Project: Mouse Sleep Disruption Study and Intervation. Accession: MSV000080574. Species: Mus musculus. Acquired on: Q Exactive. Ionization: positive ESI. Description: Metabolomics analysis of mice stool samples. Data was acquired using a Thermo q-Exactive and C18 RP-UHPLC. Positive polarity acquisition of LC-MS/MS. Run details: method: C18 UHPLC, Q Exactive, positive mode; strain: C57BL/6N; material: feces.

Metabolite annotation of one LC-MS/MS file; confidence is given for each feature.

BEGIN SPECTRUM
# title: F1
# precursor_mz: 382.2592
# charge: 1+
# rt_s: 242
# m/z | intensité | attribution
60.081 | 27 | C3H10N+
67.055 | 14 | C5H7+
70.065 | 17 | C4H8N+
72.081 | 37 | C4H10N+
81.070 | 16 | C6H9+
85.028 | 64 | C4H5O2+
93.070 | 11 | C7H9+
95.086 | 19 | C7H11+
105.070 | 9 | C8H9+
109.101 | 10 | C8H13+
119.086 | 13 | C9H11+
135.117 | 12 | C10H15+
161.132 | 25 | C12H17+
232.118 | 100 | C10H18NO5+ loss of C11H18
233.121 | 10 | 
348.289 | 37 | 
365.316 | 78 | 
382.259 | 96 | C21H36NO5+ precursor
END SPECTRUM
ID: acylcarnitine; CAR 14:3;O; C21H35NO5; [M+H]+. The places of the oxygens and of any double bond are not determined.

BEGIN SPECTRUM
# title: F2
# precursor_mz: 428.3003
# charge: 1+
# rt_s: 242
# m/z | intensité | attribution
60.081 | 26 | C3H10N+
81.070 | 7 | C6H9+
83.086 | 6 | C6H11+
85.028 | 91 | C4H5O2+
93.070 | 7 | C7H9+
95.085 | 7 | C7H11+
107.085 | 7 | C8H11+
121.101 | 23 | C9H13+
133.101 | 9 | C10H13+
135.117 | 9 | C10H15+
137.096 | 7 | C9H13O+
144.102 | 8 | C7H14NO2+
147.117 | 7 | C11H15+
213.164 | 7 | C16H21+
231.174 | 7 | C16H23O+ loss of C7H19NO5
249.185 | 27 | C16H25O2+ loss of C7H17NO4
351.216 | 7 | C20H31O5+ loss of C3H11NO
428.300 | 100 | C23H42NO6+ precursor
END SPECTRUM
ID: CAR 16:2;O2, C23H41NO6, [M+H]+; acylcarnitine by its class-specific fragments. The places of the oxygens and of any double bond are not determined.

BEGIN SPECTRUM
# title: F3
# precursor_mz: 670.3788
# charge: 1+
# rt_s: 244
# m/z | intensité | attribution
60.081 | 27 | C3H10N+
85.029 | 100 | C4H5O2+
113.023 | 4 | C5H5O3+
123.044 | 71 | C7H7O2+
124.047 | 5 | 
141.018 | 6 | C6H5O4+
144.102 | 9 | C7H14NO2+
305.247 | 4 | C20H33O2+
333.242 | 44 | C21H33O3+
334.245 | 10 | 
435.274 | 9 | C25H39O6+
494.347 | 85 | C28H48NO6+ loss of C6H8O6
495.351 | 26 | 
670.380 | 12 | C34H56NO12+ precursor
END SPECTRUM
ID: C34H56NO12+; most likely C34H55NO12 as [M+H]+. No structure assigned. Likely class: Fatty Acyls. Estimated probability 0.92.
Ranked candidates for C34H55NO12 [M+H]+: C[N+](C)(C)CC(CC(=O)[O-])OC(=O)CCCCCCCCCCCCCCc1cc(O)cc(OC2OC(C(=O)O)C(O)C(O)C2O)c1 (in silico): 0.22; not listed: 0.78

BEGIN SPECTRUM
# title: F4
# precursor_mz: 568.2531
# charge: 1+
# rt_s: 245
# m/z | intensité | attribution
107.010 | 6 | C4H4NaO2+
345.203 | 10 | C19H30NaO4+
429.225 | 100 | 
430.228 | 28 | 
449.335 | 6 | 
488.298 | 12 | C26H43NNaO6+ loss of SO3
END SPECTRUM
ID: C26H43NNaO9S+; most likely C26H43NO9S as [M+Na]+. No structure assigned. This ion alone may not settle the call. Estimated probability 0.90.

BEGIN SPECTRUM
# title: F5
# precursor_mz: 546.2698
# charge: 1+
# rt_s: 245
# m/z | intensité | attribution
60.081 | 20 | C3H10N+
85.028 | 81 | C4H5O2+
123.044 | 51 | C7H7O2+
144.102 | 5 | C7H14NO2+
147.044 | 7 | C9H7O2+
305.210 | 37 | C19H29O3+
306.213 | 8 | 
407.243 | 8 | 
466.316 | 100 | C26H44NO6+ loss of SO3
467.319 | 34 | 
END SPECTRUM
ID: C26H44NO9S+; most likely C26H43NO9S as [M+H]+. No structure assigned. Estimated probability 0.96.
Ranked candidates for C26H43NO9S [M+H]+: C[N+](C)(C)CC(CC(=O)[O-])OC(=O)CCCCCCCCCCCCc1cc(O)cc(OS(=O)(=O)O)c1 (in silico): 0.22; not listed: 0.78

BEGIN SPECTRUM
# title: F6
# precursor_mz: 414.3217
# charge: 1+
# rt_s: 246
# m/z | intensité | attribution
60.081 | 16 | C3H10N+
69.070 | 6 | C5H9+
81.070 | 4 | C6H9+
83.086 | 4 | C6H11+
85.028 | 100 | C4H5O2+
86.032 | 4 | 
95.085 | 4 | C7H11+
144.102 | 4 | C7H14NO2+
414.322 | 58 | C23H44NO5+ precursor
END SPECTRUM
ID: Lipid: CAR 16:1;O (C23H43NO5, [M+H]+). Only the carbons, unsaturation and extra oxygens of the chain are known.

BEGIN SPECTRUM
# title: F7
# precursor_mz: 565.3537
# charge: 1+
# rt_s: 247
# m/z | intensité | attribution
60.081 | 25 | C3H10N+
81.070 | 14 | C6H9+
85.028 | 100 | C4H5O2+
95.085 | 18 | C7H11+
109.101 | 8 | C8H13+
121.101 | 9 | C9H13+
123.117 | 10 | C9H15+
126.022 | 67 | C2H8NO3S+
141.018 | 8 | C6H5O4+
144.102 | 18 | C7H14NO2+
315.254 | 17 | C18H35O4+
413.305 | 15 | C24H45O3S+ loss of C3H8N2O5
414.308 | 8 | 
431.314 | 10 | C22H43N2O6+ loss of C5H10O2S
439.353 | 10 | C25H47N2O4+ loss of C2H6O4S
440.337 | 39 | C25H46NO5+ loss of C2H7NO3S
441.340 | 15 | 
565.351 | 83 | C27H53N2O8S+ precursor
END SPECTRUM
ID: C27H53N2O8S+; most likely C27H52N2O8S as [M+H]+. No structure assigned. Likely class: Fatty Acyls. Estimated probability 0.93.
Ranked candidates for C27H52N2O8S [M+H]+: C[N+](C)(C)CC(CC(=O)[O-])OC(=O)CCCCCCCCCCCCCCCCC(=O)NCCS(=O)(=O)O (in silico): 0.22; not listed: 0.78

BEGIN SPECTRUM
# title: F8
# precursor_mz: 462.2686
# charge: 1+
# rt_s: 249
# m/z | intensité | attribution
81.070 | 36 | C6H9+
86.096 | 30 | C5H12N+
93.070 | 14 | C7H9+
95.086 | 45 | C7H11+
107.086 | 26 | C8H11+
126.022 | 100 | C2H8NO3S+
133.101 | 32 | C10H13+
145.102 | 16 | C11H13+
157.101 | 15 | C12H13+
159.117 | 38 | C12H15+
161.132 | 16 | C12H17+
199.148 | 30 | C15H19+
208.064 | 33 | C7H14NO4S+
209.133 | 17 | C16H17+
227.143 | 29 | C16H19O+
319.240 | 34 | C24H31+ loss of C2H9NO4S
337.252 | 78 | C24H33O+ loss of C2H7NO3S
462.264 | 60 | C26H40NO4S+ precursor
END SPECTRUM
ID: Best ion formula, uncertain: C26H40NO4S+. Estimated probability 0.64.

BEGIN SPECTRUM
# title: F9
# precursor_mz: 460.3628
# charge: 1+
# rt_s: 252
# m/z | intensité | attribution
60.081 | 19 | C3H10N+
69.070 | 10 | C5H9+
81.070 | 9 | C6H9+
83.085 | 13 | C6H11+
85.028 | 100 | C4H5O2+
86.096 | 6 | C5H12N+
95.085 | 8 | C7H11+
97.101 | 10 | C7H13+
109.101 | 11 | C8H13+
132.102 | 5 | C6H14NO2+
460.364 | 85 | C25H50NO6+ precursor
END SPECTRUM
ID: CAR 18:0;O2, C25H49NO6, [M+H]+; acylcarnitine by its class-specific fragments. Only the carbons, unsaturation and extra oxygens of the chain are known.

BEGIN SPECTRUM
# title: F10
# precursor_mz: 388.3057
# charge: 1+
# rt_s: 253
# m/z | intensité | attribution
60.081 | 16 | C3H10N+
81.070 | 5 | C6H9+
85.028 | 100 | C4H5O2+
95.085 | 7 | C7H11+
107.085 | 4 | C8H11+
109.101 | 6 | C8H13+
121.101 | 7 | C9H13+
135.117 | 8 | C10H15+
191.179 | 9 | C14H23+ loss of C7H19NO5
209.190 | 9 | C14H25O+ loss of C7H17NO4
311.221 | 4 | C18H31O4+ loss of C3H11NO
353.246 | 10 | 
371.259 | 5 | 
388.305 | 73 | C21H42NO5+ precursor
END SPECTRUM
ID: [M+H]+ of CAR 14:0;O, C21H41NO5 (rule-based lipid annotation).

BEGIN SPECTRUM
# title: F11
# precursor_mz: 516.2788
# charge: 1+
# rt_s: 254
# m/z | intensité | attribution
81.070 | 5 | C6H9+
95.086 | 6 | C7H11+
111.044 | 4 | C6H7O2+
123.044 | 79 | C7H7O2+
124.048 | 6 | 
126.022 | 8 | 
147.044 | 11 | C9H7O2+
163.076 | 6 | C10H11O2+
277.215 | 6 | C18H29O2+
305.210 | 100 | C19H29O3+
306.214 | 22 | 
323.221 | 38 | C19H31O4+ loss of C6H11NO6
324.225 | 8 | 
329.211 | 9 | 
371.221 | 4 | C23H31O4+ loss of C2H11NO6
381.206 | 6 | C24H29O4+ loss of CH13NO6
427.212 | 4 | C25H31O6+ loss of H11NO4
464.283 | 13 | 
END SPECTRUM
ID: C25H42NO10+; most likely C25H38O10 as [M+NH4]+. No structure assigned. Estimated probability 0.94.

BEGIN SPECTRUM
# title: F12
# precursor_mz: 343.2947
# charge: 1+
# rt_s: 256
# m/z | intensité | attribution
60.081 | 6 | C3H10N+
72.081 | 9 | C4H10N+
85.028 | 59 | C4H5O2+
105.034 | 4 | C7H5O+
163.075 | 5 | C10H11O2+ loss of C9H28N2O
240.232 | 100 | C15H30NO+ loss of C4H9NO2
241.235 | 17 | 
308.294 | 11 | 
325.321 | 8 | 
END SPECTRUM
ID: Lauramidopropyl betaine, CCCCCCCCCCCC(=O)NCCC[N+](C)(C)CC(=O)[O-] or a close isomer (C19H39N2O3, [M]+). Estimated probability 0.95.
Ranked candidates for C19H38N2O3 [M]+: Lauramidopropyl betaine, CCCCCCCCCCCC(=O)NCCC[N+](C)(C)CC(=O)[O-]: 0.95; not listed: 0.05

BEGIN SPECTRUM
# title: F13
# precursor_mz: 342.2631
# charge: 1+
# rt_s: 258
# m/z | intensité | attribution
60.081 | 12 | C3H10N+
85.028 | 100 | C4H5O2+
86.032 | 5 | 
240.232 | 22 | C15H30NO+ loss of C4H6O3
283.190 | 8 | C16H27O4+ loss of C3H9N
342.264 | 40 | C19H36NO4+ precursor
END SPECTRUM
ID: Fragments are those of a acylcarnitine. Mass fits CAR 12:1, C19H35NO4, as [M+H]+. The chain is known only by its carbons and double bonds.

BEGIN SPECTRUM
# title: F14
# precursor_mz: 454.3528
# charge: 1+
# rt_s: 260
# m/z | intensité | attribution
60.081 | 19 | C3H10N+
69.070 | 10 | C5H9+
81.070 | 22 | C6H9+
85.029 | 100 | C4H5O2+
95.085 | 25 | C7H11+
105.070 | 9 | C8H9+
109.101 | 22 | C8H13+
119.085 | 18 | C9H11+
121.101 | 24 | C9H13+
123.117 | 10 | C9H15+
131.086 | 9 | C10H11+
135.116 | 10 | C10H15+
144.102 | 17 | C7H14NO2+
149.096 | 11 | C10H13O+
159.117 | 19 | C12H15+
173.132 | 10 | C13H17+
275.201 | 10 | 
432.172 | 27 | 
END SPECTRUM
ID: acylcarnitine; CAR 19:2;O; C26H47NO5; [M+H]+.

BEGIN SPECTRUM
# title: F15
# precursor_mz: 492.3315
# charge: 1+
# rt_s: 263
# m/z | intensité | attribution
60.081 | 25 | C3H10N+
81.070 | 5 | C6H9+
85.028 | 100 | C4H5O2+
95.085 | 5 | C7H11+
107.086 | 5 | C8H11+
109.101 | 5 | C8H13+
121.101 | 5 | C9H13+
123.044 | 39 | C7H7O2+
144.102 | 7 | C7H14NO2+
149.060 | 21 | C9H9O2+
163.075 | 30 | C10H11O2+
177.091 | 5 | C11H13O2+
331.226 | 24 | C21H31O3+ loss of C7H15NO3
332.230 | 5 | 
433.258 | 6 | C25H37O6+ loss of C3H9N
492.332 | 78 | C28H46NO6+ precursor
END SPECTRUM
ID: C28H46NO6+; most likely C28H45NO6 as [M+H]+. No structure assigned. Likely class: Fatty Acyls. Estimated probability 0.89.
Ranked candidates for C28H45NO6 [M+H]+: C[N+](C)(C)CC(CC(=O)[O-])OC(=O)CCCCCC=CCCCCCCCc1cc(O)cc(O)c1 (in silico): 0.18; not listed: 0.82

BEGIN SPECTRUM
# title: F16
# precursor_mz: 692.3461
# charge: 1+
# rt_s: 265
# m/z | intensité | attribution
126.022 | 100 | C2H8NO3S+
145.029 | 29 | C9H5O2+
159.117 | 5 | C12H15+
177.054 | 100 | C10H9O3+
178.058 | 11 | 
337.253 | 14 | C24H33O+
355.263 | 8 | C24H35O2+
462.268 | 17 | 
463.269 | 4 | 
480.277 | 12 | 
481.280 | 4 | 
536.234 | 12 | C27H38NO8S+ loss of C9H16O2
END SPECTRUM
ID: C36H54NO10S+; most likely C36H53NO10S as [M+H]+. No structure assigned. Likely class: Steroids and steroid derivatives. Estimated probability 0.94.

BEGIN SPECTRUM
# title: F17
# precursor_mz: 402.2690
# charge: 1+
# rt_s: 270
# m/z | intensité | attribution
55.055 | 30 | C4H7+
57.070 | 32 | C4H9+
69.070 | 85 | C5H9+
81.070 | 59 | C6H9+
83.086 | 84 | C6H11+
95.085 | 52 | C7H11+
97.101 | 90 | C7H13+
107.085 | 30 | C8H11+
109.101 | 44 | C8H13+
111.117 | 40 | C8H15+
121.101 | 29 | C9H13+
122.027 | 100 | C3H8NO2S+
123.117 | 27 | C9H15+
133.101 | 33 | C10H13+
147.117 | 30 | C11H15+
161.132 | 29 | C12H17+
245.227 | 50 | C18H29+ loss of C3H11NO4S
263.236 | 52 | C18H31O+ loss of C3H9NO3S
END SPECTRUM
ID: C21H40NO4S+; most likely C21H39NO4S as [M+H]+. No structure assigned. Estimated probability 0.94.
Ranked candidates for C21H39NO4S [M+H]+: 4-(2-amino-2-carboxyethyl)sulfanyloctadec-5-enoic acid, CCCCCCCCCCCCC=CC(CCC(=O)O)SCC(N)C(=O)O: 0.34; CCCCCCCCC=CCCCCCC(CC(=O)O)SCC(N)C(=O)O (in silico): 0.04; not listed: 0.62

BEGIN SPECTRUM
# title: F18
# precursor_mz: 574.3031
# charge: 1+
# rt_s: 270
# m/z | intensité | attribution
59.050 | 4 | C3H7O+
60.081 | 19 | C3H10N+
85.028 | 81 | C4H5O2+
95.085 | 5 | C7H11+
123.044 | 53 | C7H7O2+
124.047 | 5 | 
142.939 | 6 | 
333.242 | 34 | C21H33O3+
334.245 | 6 | 
435.274 | 5 | C25H39O6+ loss of C3H9NO3S
494.347 | 100 | C28H48NO6+ loss of SO3
495.351 | 33 | 
END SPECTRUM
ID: C28H48NO9S+; most likely C28H47NO9S as [M+H]+. No structure assigned. Estimated probability 0.97.
Ranked candidates for C28H47NO9S [M+H]+: C[N+](C)(C)CC(CC(=O)[O-])OC(=O)CCCCCCCCCCCCCCc1cc(O)cc(OS(=O)(=O)O)c1 (in silico): 0.22; not listed: 0.78

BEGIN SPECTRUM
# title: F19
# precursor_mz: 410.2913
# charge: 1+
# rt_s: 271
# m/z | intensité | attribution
60.081 | 20 | C3H10N+
67.055 | 26 | C5H7+
71.086 | 9 | C5H11+
81.070 | 13 | C6H9+
85.029 | 21 | C4H5O2+
91.054 | 12 | C7H7+
93.070 | 10 | C7H9+
95.085 | 12 | C7H11+
99.081 | 8 | C6H11O+
107.086 | 10 | C8H11+
109.101 | 30 | C8H13+
119.085 | 16 | C9H11+
121.101 | 9 | C9H13+
133.101 | 20 | C10H13+
144.101 | 9 | C7H14NO2+
147.117 | 8 | C11H15+
189.164 | 29 | C14H21+
410.292 | 100 | C23H40NO5+ precursor
END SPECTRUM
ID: CAR 16:3;O, C23H39NO5, [M+H]+; acylcarnitine by its class-specific fragments.

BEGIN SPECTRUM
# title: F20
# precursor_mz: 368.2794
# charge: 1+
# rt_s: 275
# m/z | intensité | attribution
60.081 | 14 | C3H10N+
81.070 | 5 | C6H9+
85.028 | 100 | C4H5O2+
86.032 | 4 | 
189.164 | 6 | C14H21+ loss of C7H17NO4
368.279 | 44 | C21H38NO4+ precursor
END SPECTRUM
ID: CAR 14:2, C21H37NO4, [M+H]+; acylcarnitine by its class-specific fragments. Double-bond position and branching are not determined.

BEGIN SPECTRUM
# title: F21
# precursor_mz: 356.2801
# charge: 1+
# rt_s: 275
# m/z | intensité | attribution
60.081 | 11 | C3H10N+
85.029 | 100 | C4H5O2+
86.032 | 4 | 
297.205 | 7 | C17H29O4+ loss of C3H9N
356.280 | 42 | C20H38NO4+ precursor
END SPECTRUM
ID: acylcarnitine; CAR 13:1; C20H37NO4; [M+H]+. The chain is known only by its carbons and double bonds.

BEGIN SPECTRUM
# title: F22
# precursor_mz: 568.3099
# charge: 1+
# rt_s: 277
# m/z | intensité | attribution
141.018 | 6 | C6H5O4+
151.075 | 100 | C9H11O2+
152.079 | 9 | 
165.091 | 4 | C10H13O2+
175.075 | 13 | C11H11O2+
177.091 | 5 | C11H13O2+
191.106 | 26 | C12H15O2+
205.122 | 5 | C13H17O2+
217.086 | 11 | C13H13O3+
237.185 | 6 | C15H25O2+
247.096 | 6 | C14H15O4+
291.085 | 7 | C15H15O6+
339.231 | 5 | C23H31O2+
357.242 | 11 | C23H33O3+
END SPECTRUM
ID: C29H46NO10+; most likely C29H42O10 as [M+NH4]+. No structure assigned. Estimated probability 0.98.

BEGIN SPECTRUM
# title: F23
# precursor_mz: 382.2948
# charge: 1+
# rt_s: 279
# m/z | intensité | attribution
60.081 | 26 | C3H10N+
69.070 | 64 | C5H9+
81.070 | 6 | C6H9+
83.086 | 7 | C6H11+
85.028 | 100 | C4H5O2+
95.085 | 5 | C7H11+
97.101 | 6 | C7H13+
109.101 | 20 | C8H13+
123.117 | 20 | C9H15+
139.112 | 5 | 
144.102 | 7 | C7H14NO2+
153.127 | 6 | 
203.179 | 5 | C15H23+ loss of C7H17NO4
241.143 | 4 | 
255.159 | 4 | 
382.295 | 85 | C22H40NO4+ precursor
END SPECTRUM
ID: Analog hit: CAR 18:2 | [M+H]+ | delta -42.0470 | -C3H6. So [M+H]+ of C22H39NO4. Most simply C3H6 fewer (shorter chain), position undetermined. The scaffold is a hypothesis.

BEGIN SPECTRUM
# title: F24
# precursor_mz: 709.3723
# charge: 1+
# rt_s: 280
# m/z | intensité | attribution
81.070 | 7 | C6H9+
105.070 | 8 | C8H9+
126.022 | 54 | C2H8NO3S+
145.028 | 9 | C9H5O2+
177.054 | 81 | C10H9O3+
185.132 | 7 | C14H17+
199.148 | 8 | C15H19+
209.132 | 24 | 
227.143 | 9 | C16H19O+
227.179 | 11 | C17H23+
319.242 | 21 | 
337.253 | 48 | 
337.287 | 6 | 
338.256 | 9 | 
462.267 | 100 | 
463.272 | 25 | 
480.277 | 8 | 
693.304 | 6 | 
END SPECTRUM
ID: C36H57N2O10S+; most likely C36H53NO10S as [M+NH4]+. No structure assigned. Likely class: Steroids and steroid derivatives. Estimated probability 0.97.

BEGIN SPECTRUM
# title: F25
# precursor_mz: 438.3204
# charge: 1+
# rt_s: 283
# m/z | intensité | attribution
60.081 | 22 | C3H10N+
67.055 | 12 | C5H7+
81.070 | 23 | C6H9+
85.029 | 66 | C4H5O2+
93.070 | 11 | C7H9+
95.085 | 18 | C7H11+
107.086 | 13 | C8H11+
109.101 | 20 | C8H13+
119.085 | 10 | C9H11+
121.101 | 12 | C9H13+
123.117 | 11 | C9H15+
125.096 | 11 | C8H13O+
133.101 | 13 | C10H13+
135.117 | 15 | C10H15+
161.133 | 16 | C12H17+
189.112 | 17 | C9H17O4+
277.216 | 12 | C18H29O2+ loss of C7H15NO3
438.321 | 100 | C25H44NO5+ precursor
END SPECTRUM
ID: Level 3: CAR 18:3;O | C25H43NO5 | [M+H]+. The places of the oxygens and of any double bond are not determined.

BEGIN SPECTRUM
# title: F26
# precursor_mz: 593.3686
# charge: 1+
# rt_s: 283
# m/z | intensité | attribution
69.070 | 10 | C5H9+
81.070 | 7 | C6H9+
95.086 | 9 | C7H11+
97.065 | 33 | C6H9O+
109.101 | 9 | C8H13+
121.101 | 7 | C9H13+
126.022 | 16 | 
133.102 | 7 | C10H13+
141.018 | 36 | C6H5O4+
177.127 | 24 | C12H17O+
269.189 | 9 | C19H25O+
335.236 | 22 | 
381.316 | 36 | C27H41O+
399.326 | 69 | C27H43O2+ loss of C6H10O7
400.330 | 17 | 
417.337 | 100 | C27H45O3+ loss of C6H8O6
418.340 | 16 | 
478.262 | 22 | 
END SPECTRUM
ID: C33H53O9+; most likely C33H52O9 as [M+H]+. No structure assigned. Likely class: Steroids and steroid derivatives. Estimated probability 0.94.

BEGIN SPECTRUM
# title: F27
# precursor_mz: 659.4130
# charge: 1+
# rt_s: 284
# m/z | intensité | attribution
95.085 | 3 | C7H11+
110.045 | 15 | 
145.101 | 5 | C11H13+
147.117 | 3 | C11H15+
159.117 | 3 | C12H15+
161.133 | 5 | C12H17+
207.098 | 5 | C10H16NaO3+
239.087 | 7 | C19H11+
251.112 | 6 | C10H19O7+
293.122 | 25 | 
409.155 | 3 | 
411.326 | 29 | C28H43O2+
412.328 | 15 | C26H45NaO2+•
422.164 | 10 | 
429.336 | 43 | 
430.340 | 20 | 
456.152 | 10 | 
659.412 | 100 | C36H60NaO9+ precursor
END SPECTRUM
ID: C36H60NaO9+; most likely C36H60O9 as [M+Na]+. No structure assigned. This ion alone may not settle the call. Estimated probability 0.92.

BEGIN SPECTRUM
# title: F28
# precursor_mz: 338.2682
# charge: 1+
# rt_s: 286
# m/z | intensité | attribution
69.070 | 4 | C5H9+
81.070 | 5 | C6H9+
88.120 | 2 | 
95.085 | 4 | C7H11+
107.086 | 3 | C8H11+
109.101 | 5 | C8H13+
121.101 | 4 | C9H13+
123.044 | 36 | C7H7O2+
124.047 | 3 | 
149.097 | 2 | 
161.132 | 3 | C12H17+ loss of C8H19NO3
177.054 | 4 | 
212.013 | 2 | 
250.938 | 2 | 
303.230 | 3 | C20H31O2+ loss of H2O + NH3
307.886 | 2 | 
319.262 | 3 | 
338.268 | 100 | C20H36NO3+ precursor
END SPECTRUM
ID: Ion formula C20H36NO3+; adduct and structure open. Estimated probability 0.92.

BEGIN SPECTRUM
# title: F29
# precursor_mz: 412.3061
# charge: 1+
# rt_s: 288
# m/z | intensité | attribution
60.081 | 17 | C3H10N+
67.055 | 16 | C5H7+
69.070 | 18 | C5H9+
79.054 | 8 | C6H7+
81.070 | 21 | C6H9+
85.029 | 29 | C4H5O2+
93.070 | 17 | C7H9+
95.085 | 25 | C7H11+
107.085 | 17 | C8H11+
109.101 | 28 | C8H13+
121.101 | 38 | C9H13+
123.117 | 9 | C9H15+
135.117 | 24 | C10H15+
149.132 | 8 | C11H17+
159.117 | 8 | C12H15+
191.179 | 18 | C14H23+
395.295 | 18 | 
412.305 | 100 | C23H42NO5+ precursor
END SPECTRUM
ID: Level 3: CAR 16:2;O | C23H41NO5 | [M+H]+. The places of the oxygens and of any double bond are not determined.
